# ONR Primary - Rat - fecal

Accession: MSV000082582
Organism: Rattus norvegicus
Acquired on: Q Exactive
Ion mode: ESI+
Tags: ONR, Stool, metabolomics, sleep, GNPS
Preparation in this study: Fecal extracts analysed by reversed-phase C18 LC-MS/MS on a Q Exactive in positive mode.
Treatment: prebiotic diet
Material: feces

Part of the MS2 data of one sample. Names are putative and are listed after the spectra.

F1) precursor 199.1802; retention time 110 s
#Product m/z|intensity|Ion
63.9394|0.06|
71.9320|0.06|
74.0967|1.00|C4H12N+
100.0758|0.52|C5H10NO+ loss of C6H13N
128.9509|0.28|
129.8639|0.07|
150.1094|0.06|
199.1802|0.38|C11H23N2O+ precursor
F2) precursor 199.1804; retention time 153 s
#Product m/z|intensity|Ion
72.0812|0.20|C4H10N+
74.0968|1.00|C4H12N+
93.1221|0.04|
100.0758|0.34|C5H10NO+ loss of C6H13N
117.9601|0.06|
128.9510|0.21|
135.9454|0.05|
146.9605|0.06|
155.1362|0.04|
158.9610|0.05|
199.1806|0.27|C11H23N2O+ precursor
F3) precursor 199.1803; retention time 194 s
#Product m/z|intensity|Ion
74.0967|1.00|C4H12N+
91.0543|0.60|C7H7+
92.0579|0.08|
100.0758|0.40|C5H10NO+ loss of C6H13N
128.9506|0.09|
146.9617|0.08|
152.8545|0.04|
153.9557|0.06|
199.1806|0.35|C11H23N2O+ precursor
F4) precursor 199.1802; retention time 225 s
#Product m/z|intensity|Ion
74.0967|1.00|C4H12N+
91.0542|0.28|C7H7+
100.0759|0.27|C5H10NO+ loss of C6H13N
116.9619|0.04|
117.9593|0.07|
128.9511|0.06|
134.9722|0.04|
199.1802|0.30|C11H23N2O+ precursor
F5) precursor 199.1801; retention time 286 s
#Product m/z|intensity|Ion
74.0967|1.00|C4H12N+
90.9765|0.06|
91.0542|0.31|C7H7+
100.0756|0.27|C5H10NO+ loss of C6H13N
116.9626|0.14|
117.9599|0.07|
128.9510|0.05|
134.9728|0.05|
158.1544|0.42|C9H20NO+ loss of C2H3N
199.1807|0.28|C11H23N2O+ precursor
F6) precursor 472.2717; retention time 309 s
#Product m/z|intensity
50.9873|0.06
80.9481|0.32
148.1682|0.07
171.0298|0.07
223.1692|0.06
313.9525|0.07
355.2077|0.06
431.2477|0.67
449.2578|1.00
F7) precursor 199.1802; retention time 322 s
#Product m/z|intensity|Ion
74.0967|1.00|C4H12N+
90.9767|0.07|
91.0543|0.39|C7H7+
100.0759|0.29|C5H10NO+ loss of C6H13N
116.9619|0.13|
117.9595|0.14|
128.9511|0.05|
134.9726|0.07|
158.1542|0.17|C9H20NO+ loss of C2H3N
199.1803|0.32|C11H23N2O+ precursor
F8) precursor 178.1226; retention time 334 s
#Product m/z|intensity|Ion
58.0655|0.19|C3H8N+
64.9316|0.04|
85.1216|0.05|
88.0217|0.20|
91.0543|0.20|C7H7+ loss of C4H9NO
96.0607|0.05|
96.9371|0.05|
119.0491|0.52|C8H7O+ loss of C3H9N
178.1224|1.00|C11H16NO+ precursor
F9) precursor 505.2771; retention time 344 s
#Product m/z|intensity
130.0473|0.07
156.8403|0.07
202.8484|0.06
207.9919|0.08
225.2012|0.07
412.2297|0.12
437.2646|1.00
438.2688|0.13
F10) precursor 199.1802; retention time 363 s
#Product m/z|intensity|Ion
74.0967|1.00|C4H12N+
90.9768|0.21|
91.0544|0.36|C7H7+
100.0757|0.31|C5H10NO+ loss of C6H13N
115.9644|0.04|
116.9619|0.16|
117.9595|0.33|
134.9725|0.14|
135.9703|0.16|
158.1539|0.28|C9H20NO+ loss of C2H3N
199.1799|0.24|C11H23N2O+ precursor
F11) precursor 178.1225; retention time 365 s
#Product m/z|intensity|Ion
58.0656|0.18|C3H8N+
88.0217|0.20|
91.0544|0.17|C7H7+ loss of C4H9NO
119.0491|0.62|C8H7O+ loss of C3H9N
155.9750|0.19|
178.1227|1.00|C11H16NO+ precursor
F12) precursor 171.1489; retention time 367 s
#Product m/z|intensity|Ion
72.0447|0.69|C3H6NO+ loss of C6H13N
72.9374|0.07|
83.0856|0.18|C6H11+ loss of C3H8N2O
88.9528|0.22|
89.0710|0.92|C3H9N2O+ loss of C6H10
89.9400|0.13|
107.9503|0.08|
125.9610|0.08|
130.9666|0.17|
148.9771|0.45|
171.1493|1.00|C9H19N2O+ precursor
F13) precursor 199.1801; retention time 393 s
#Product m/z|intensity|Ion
74.0967|1.00|C4H12N+
90.9767|0.29|
91.0543|0.37|C7H7+
92.0575|0.05|
100.0759|0.31|C5H10NO+ loss of C6H13N
116.9620|0.13|
117.9594|0.34|
128.9508|0.04|
134.9724|0.15|
135.9701|0.07|
158.1543|0.26|C9H20NO+ loss of C2H3N
199.1800|0.32|C11H23N2O+ precursor
F14) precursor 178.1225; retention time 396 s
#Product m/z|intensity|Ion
58.0657|0.25|C3H8N+
58.8962|0.04|
88.0217|0.10|
91.0542|0.09|C7H7+ loss of C4H9NO
119.0490|0.59|C8H7O+ loss of C3H9N
155.9746|0.24|
178.1226|1.00|C11H16NO+ precursor
F15) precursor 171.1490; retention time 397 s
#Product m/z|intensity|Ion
55.0547|0.05|C4H7+
72.0447|0.60|C3H6NO+ loss of C6H13N
72.9375|0.07|
83.0857|0.15|C6H11+ loss of C3H8N2O
88.9527|0.19|
89.0710|0.86|C3H9N2O+ loss of C6H10
89.9399|0.04|
107.9505|0.05|
130.9664|0.14|
148.9773|0.38|
171.1494|1.00|C9H19N2O+ precursor
F16) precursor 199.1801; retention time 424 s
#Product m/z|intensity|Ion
74.0967|1.00|C4H12N+
83.0857|0.06|C6H11+
90.9767|0.41|
91.0542|0.43|C7H7+
92.0571|0.05|
100.0756|0.28|C5H10NO+ loss of C6H13N
115.9641|0.07|
116.9616|0.07|
117.9595|0.52|
135.9700|0.20|
158.1536|0.26|C9H20NO+ loss of C2H3N
199.1801|0.32|C11H23N2O+ precursor
F17) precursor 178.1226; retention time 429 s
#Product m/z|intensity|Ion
54.9132|0.05|
57.9004|0.05|
58.0656|0.15|C3H8N+
88.0217|0.33|
91.0542|0.26|C7H7+ loss of C4H9NO
102.9481|0.08|
119.0492|0.68|C8H7O+ loss of C3H9N
155.9752|0.36|
178.1228|1.00|C11H16NO+ precursor
F18) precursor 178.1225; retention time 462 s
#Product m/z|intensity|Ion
58.0657|0.12|C3H8N+
88.0216|0.11|
91.0545|0.09|C7H7+ loss of C4H9NO
119.0491|0.50|C8H7O+ loss of C3H9N
129.9788|0.07|
155.9748|0.38|
172.2099|0.07|
178.1225|1.00|C11H16NO+ precursor
F19) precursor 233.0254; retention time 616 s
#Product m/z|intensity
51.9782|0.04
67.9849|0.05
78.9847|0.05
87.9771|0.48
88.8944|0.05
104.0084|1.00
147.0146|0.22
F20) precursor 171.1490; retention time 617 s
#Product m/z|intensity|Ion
55.0548|0.04|C4H7+
72.0447|0.61|C3H6NO+ loss of C6H13N
83.0857|0.14|C6H11+ loss of C3H8N2O
89.0711|0.89|C3H9N2O+ loss of C6H10
171.1494|1.00|C9H19N2O+ precursor
F21) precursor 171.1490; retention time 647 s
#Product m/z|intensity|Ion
72.0447|0.62|C3H6NO+ loss of C6H13N
83.0857|0.15|C6H11+ loss of C3H8N2O
89.0710|0.92|C3H9N2O+ loss of C6H10
171.1493|1.00|C9H19N2O+ precursor
F22) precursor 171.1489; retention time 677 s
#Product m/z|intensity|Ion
55.0547|0.03|C4H7+
72.0447|0.56|C3H6NO+ loss of C6H13N
83.0858|0.15|C6H11+ loss of C3H8N2O
89.0710|0.75|C3H9N2O+ loss of C6H10
171.1492|1.00|C9H19N2O+ precursor
F23) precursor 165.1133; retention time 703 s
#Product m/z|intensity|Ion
83.0605|0.13|C4H7N2+ loss of C4H6N2
107.0604|0.80|C6H7N2+ loss of C2H6N2
123.0917|0.05|C7H11N2+ loss of CH2N2
124.0870|1.00|C6H10N3+ loss of C2H3N
125.0711|0.06|
125.0814|0.06|C5H9N4+ loss of C3H4
148.0870|0.97|C8H10N3+ loss of NH3
149.0716|0.06|
165.1137|0.45|C8H13N4+ precursor

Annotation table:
F1 (199.1802): C11H23N2O+; most likely C11H22N2O as [M+H]+. No structure assigned. Likely class: Organic carbonic acids and derivatives.
Ranked candidates for C11H22N2O [M+H]+: 0.18 3-cyclohexyl-1,1-diethylurea, CCN(CC)C(=O)NC1CCCCC1; 0.82 not listed
F2 (199.1804): C11H23N2O+; most likely C11H22N2O as [M+H]+. No structure assigned. Likely class: Organic carbonic acids and derivatives.
Ranked candidates for C11H22N2O [M+H]+: 0.18 3-cyclohexyl-1,1-diethylurea, CCN(CC)C(=O)NC1CCCCC1; 0.82 not listed
F3 (199.1803): C11H23N2O+; most likely C11H22N2O as [M+H]+. No structure assigned. Likely class: Organic carbonic acids and derivatives.
Ranked candidates for C11H22N2O [M+H]+: 0.18 3-cyclohexyl-1,1-diethylurea, CCN(CC)C(=O)NC1CCCCC1; 0.82 not listed
F4 (199.1802): C11H23N2O+; most likely C11H22N2O as [M+H]+. No structure assigned. Likely class: Organic carbonic acids and derivatives.
Ranked candidates for C11H22N2O [M+H]+: 0.20 3-cyclohexyl-1,1-diethylurea, CCN(CC)C(=O)NC1CCCCC1; 0.80 not listed
F5 (199.1801): The ion is C11H23N2O+. Likely class: Organic carbonic acids and derivatives.
F6 (472.2717): Unassigned.
F7 (199.1802): C11H23N2O+; most likely C11H22N2O as [M+H]+. No structure assigned. Likely class: Organic carbonic acids and derivatives.
Ranked candidates for C11H22N2O [M+H]+: 0.38 3-cyclohexyl-1,1-diethylurea, CCN(CC)C(=O)NC1CCCCC1; 0.62 not listed
F8 (178.1226): The ion is C11H16NO+.
Ranked candidates for C11H16NO [M]+: 0.17 (3-formylphenyl)methyl-trimethylazanium, C[N+](C)(C)Cc1cccc(C=O)c1; 0.17 (2-formylphenyl)methyl-trimethylazanium, C[N+](C)(C)Cc1ccccc1C=O; 0.16 trimethyl(phenacyl)azanium, C[N+](C)(C)CC(=O)c1ccccc1; 0.04 (4-formylphenyl)methyl-trimethylazanium, C[N+](C)(C)Cc1ccc(C=O)cc1; 0.46 not listed
F9 (505.2771): No annotation.
F10 (199.1802): C11H23N2O+; most likely C11H22N2O as [M+H]+. No structure assigned. Likely class: Organic carbonic acids and derivatives.
Ranked candidates for C11H22N2O [M+H]+: 0.38 3-cyclohexyl-1,1-diethylurea, CCN(CC)C(=O)NC1CCCCC1; 0.62 not listed
F11 (178.1225): The ion is C11H16NO+.
Ranked candidates for C11H16NO [M]+: 0.23 trimethyl(phenacyl)azanium, C[N+](C)(C)CC(=O)c1ccccc1; 0.18 (3-formylphenyl)methyl-trimethylazanium, C[N+](C)(C)Cc1cccc(C=O)c1; 0.17 (2-formylphenyl)methyl-trimethylazanium, C[N+](C)(C)Cc1ccccc1C=O; 0.04 (4-formylphenyl)methyl-trimethylazanium, C[N+](C)(C)Cc1ccc(C=O)cc1; 0.38 not listed
F12 (171.1489): The ion is C9H19N2O+.
Ranked candidates for C9H18N2O [M+H]+: 0.38 3-Cyclohexyl-1,1-dimethylurea, CN(C)C(=O)NC1CCCCC1; 0.62 not listed
F13 (199.1801): C11H23N2O+; most likely C11H22N2O as [M+H]+. No structure assigned. Likely class: Organic carbonic acids and derivatives.
Ranked candidates for C11H22N2O [M+H]+: 0.38 3-cyclohexyl-1,1-diethylurea, CCN(CC)C(=O)NC1CCCCC1; 0.62 not listed
F14 (178.1225): The ion is C11H16NO+.
Ranked candidates for C11H16NO [M]+: 0.23 trimethyl(phenacyl)azanium, C[N+](C)(C)CC(=O)c1ccccc1; 0.18 (3-formylphenyl)methyl-trimethylazanium, C[N+](C)(C)Cc1cccc(C=O)c1; 0.17 (2-formylphenyl)methyl-trimethylazanium, C[N+](C)(C)Cc1ccccc1C=O; 0.04 (4-formylphenyl)methyl-trimethylazanium, C[N+](C)(C)Cc1ccc(C=O)cc1; 0.38 not listed
F15 (171.1490): The ion is C9H19N2O+.
Ranked candidates for C9H18N2O [M+H]+: 0.38 3-Cyclohexyl-1,1-dimethylurea, CN(C)C(=O)NC1CCCCC1; 0.62 not listed
F16 (199.1801): C11H23N2O+; most likely C11H22N2O as [M+H]+. No structure assigned. Likely class: Organic carbonic acids and derivatives.
Ranked candidates for C11H22N2O [M+H]+: 0.38 3-cyclohexyl-1,1-diethylurea, CCN(CC)C(=O)NC1CCCCC1; 0.62 not listed
F17 (178.1226): The ion is C11H16NO+.
Ranked candidates for C11H16NO [M]+: 0.23 trimethyl(phenacyl)azanium, C[N+](C)(C)CC(=O)c1ccccc1; 0.18 (3-formylphenyl)methyl-trimethylazanium, C[N+](C)(C)Cc1cccc(C=O)c1; 0.17 (2-formylphenyl)methyl-trimethylazanium, C[N+](C)(C)Cc1ccccc1C=O; 0.04 (4-formylphenyl)methyl-trimethylazanium, C[N+](C)(C)Cc1ccc(C=O)cc1; 0.38 not listed
F18 (178.1225): The ion is C11H16NO+.
Ranked candidates for C11H16NO [M]+: 0.23 trimethyl(phenacyl)azanium, C[N+](C)(C)CC(=O)c1ccccc1; 0.18 (3-formylphenyl)methyl-trimethylazanium, C[N+](C)(C)Cc1cccc(C=O)c1; 0.17 (2-formylphenyl)methyl-trimethylazanium, C[N+](C)(C)Cc1ccccc1C=O; 0.04 (4-formylphenyl)methyl-trimethylazanium, C[N+](C)(C)Cc1ccc(C=O)cc1; 0.38 not listed
F19 (233.0254): Unknown.
F20 (171.1490): C9H19N2O+; most likely C9H18N2O as [M+H]+. No structure assigned.
Ranked candidates for C9H18N2O [M+H]+: 0.28 3-Cyclohexyl-1,1-dimethylurea, CN(C)C(=O)NC1CCCCC1; 0.72 not listed
F21 (171.1490): C9H19N2O+; most likely C9H18N2O as [M+H]+. No structure assigned.
Ranked candidates for C9H18N2O [M+H]+: 0.28 3-Cyclohexyl-1,1-dimethylurea, CN(C)C(=O)NC1CCCCC1; 0.72 not listed
F22 (171.1489): C9H19N2O+; most likely C9H18N2O as [M+H]+. No structure assigned.
Ranked candidates for C9H18N2O [M+H]+: 0.28 3-Cyclohexyl-1,1-dimethylurea, CN(C)C(=O)NC1CCCCC1; 0.72 not listed
F23 (165.1133): The ion is C8H13N4+.
